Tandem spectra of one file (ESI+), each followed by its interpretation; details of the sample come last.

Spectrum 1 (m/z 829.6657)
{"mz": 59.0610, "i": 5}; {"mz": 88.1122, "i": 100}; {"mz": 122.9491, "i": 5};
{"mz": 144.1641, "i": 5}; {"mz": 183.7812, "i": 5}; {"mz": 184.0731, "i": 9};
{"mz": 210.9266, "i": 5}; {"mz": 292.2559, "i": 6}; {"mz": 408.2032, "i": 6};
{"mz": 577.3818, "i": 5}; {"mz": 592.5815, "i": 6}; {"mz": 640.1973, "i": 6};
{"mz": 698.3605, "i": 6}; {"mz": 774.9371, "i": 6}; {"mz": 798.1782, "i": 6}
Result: Not annotated.

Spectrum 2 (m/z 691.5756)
{"mz": 184.0735, "i": 100} = C5H15NO4P+; {"mz": 185.0771, "i": 10}
Result: C38H80N2O6P+; most likely C38H79N2O6P as [M+H]+. No structure assigned. Likely class: Sphingolipids. (p = 0.94).

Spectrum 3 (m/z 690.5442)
{"mz": 86.0965, "i": 2}; {"mz": 184.0735, "i": 100} = C5H15NO4P+; {"mz": 690.5447, "i": 3} = precursor
Result: The ion is C38H77NO7P+. Likely class: Glycerophospholipids. (p = 0.99).

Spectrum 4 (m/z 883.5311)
{"mz": 283.0190, "i": 100} = C6H13NaO9P+; {"mz": 313.2736, "i": 8} = C19H37O3+; {"mz": 601.5182, "i": 10};
{"mz": 623.5005, "i": 19}; {"mz": 883.5365, "i": 13} = precursor
Result: C45H81NaO13P+; most likely C45H81O13P as [M+Na]+. No structure assigned. Likely class: Glycerophospholipids. (p = 0.97).

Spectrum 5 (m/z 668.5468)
{"mz": 59.8905, "i": 3}; {"mz": 133.0280, "i": 4}; {"mz": 247.8540, "i": 4};
{"mz": 250.2530, "i": 100} = C17H32N+; {"mz": 253.0030, "i": 4}; {"mz": 328.9183, "i": 4};
{"mz": 329.9821, "i": 4}; {"mz": 356.2684, "i": 3}; {"mz": 371.7562, "i": 4};
{"mz": 435.0741, "i": 3}; {"mz": 461.7610, "i": 4}; {"mz": 479.6613, "i": 4};
{"mz": 488.4835, "i": 5} = C33H62NO+
Result: Lipid HexCer 33:1;O2 (C39H75NO8, [M+H-H2O]+); chains and positions are not fixed. (p = 1.00).

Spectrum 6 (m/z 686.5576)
{"mz": 146.1310, "i": 4}; {"mz": 180.1400, "i": 5}; {"mz": 184.0740, "i": 22} = C9H12O4+•;
{"mz": 250.2532, "i": 100} = C17H32N+; {"mz": 420.2386, "i": 4}; {"mz": 447.1617, "i": 4};
{"mz": 506.4966, "i": 5}; {"mz": 668.5472, "i": 8} = C39H74NO7+; {"mz": 678.3941, "i": 5}
Result: C39H76NO8+; most likely C39H75NO8 as [M+H]+. No structure assigned. Likely class: Sphingolipids. (p = 0.96).

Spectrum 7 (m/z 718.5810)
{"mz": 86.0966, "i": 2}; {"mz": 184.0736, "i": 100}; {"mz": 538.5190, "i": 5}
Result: Unknown.

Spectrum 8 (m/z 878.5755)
{"mz": 65.9692, "i": 6}; {"mz": 102.1279, "i": 7} = C6H16N+; {"mz": 173.9843, "i": 6};
{"mz": 190.8716, "i": 6}; {"mz": 228.9310, "i": 6}; {"mz": 256.1675, "i": 6} = C10H27NO4P+;
{"mz": 313.2737, "i": 35} = C19H37O3+; {"mz": 536.7765, "i": 7}; {"mz": 601.5201, "i": 100} = C39H69O4+;
{"mz": 628.0762, "i": 8}
Result: PI 36:3, C45H81O13P, [M+NH4]+; phosphatidylinositol by its class-specific fragments.

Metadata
Source: Homo sapiens
Instrument: Thermo Q Exactive Orbitrap
Method: positive polarity, reversed-phase C18
Extract: butanol-methanol (1:1)
Strain: LNCaP AI
Material: LNCaP AI cells
This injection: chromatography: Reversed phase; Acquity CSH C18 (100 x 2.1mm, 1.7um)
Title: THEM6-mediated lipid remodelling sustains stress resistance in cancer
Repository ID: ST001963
